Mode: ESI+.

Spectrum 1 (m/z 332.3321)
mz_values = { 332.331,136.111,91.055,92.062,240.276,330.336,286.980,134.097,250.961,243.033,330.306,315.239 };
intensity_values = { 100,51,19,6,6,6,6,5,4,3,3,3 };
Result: Composition C23H42N+; not identified further. tR 359 s.
Annotated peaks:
- 91.055 C7H7+
- 134.097 C9H12N+ (loss of C14H30)
- 136.111 C9H14N+ (loss of C14H28)
- 332.331 C23H42N+ (precursor)

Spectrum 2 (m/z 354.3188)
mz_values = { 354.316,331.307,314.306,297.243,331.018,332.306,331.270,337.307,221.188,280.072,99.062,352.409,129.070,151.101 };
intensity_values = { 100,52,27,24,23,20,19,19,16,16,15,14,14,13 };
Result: Not annotated. tR 403 s.

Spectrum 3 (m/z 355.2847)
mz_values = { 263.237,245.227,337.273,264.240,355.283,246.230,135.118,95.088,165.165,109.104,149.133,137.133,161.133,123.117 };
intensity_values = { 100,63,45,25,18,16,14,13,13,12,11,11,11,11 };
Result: C21H39O4+; most likely C21H38O4 as [M+H]+. No structure assigned. Likely class: Fatty Acyls. tR 418 s.
Annotated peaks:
- 123.117 C9H15+
- 135.118 C10H15+
- 137.133 C10H17+
- 149.133 C11H17+
- 161.133 C12H17+ (loss of C9H22O4)
- 165.165 C12H21+ (loss of C9H18O4)
- 245.227 C18H29+ (loss of C3H10O4)
- 263.237 C18H31O+ (loss of C3H8O3)
- 337.273 C21H37O3+ (loss of H2O)
- 355.283 C21H39O4+ (precursor)

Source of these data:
Instrument: maXis
Preparation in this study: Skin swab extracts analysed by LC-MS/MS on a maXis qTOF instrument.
Run type: standard
Material: Aveeno body product (lotion)
Study: skin swabs
MassIVE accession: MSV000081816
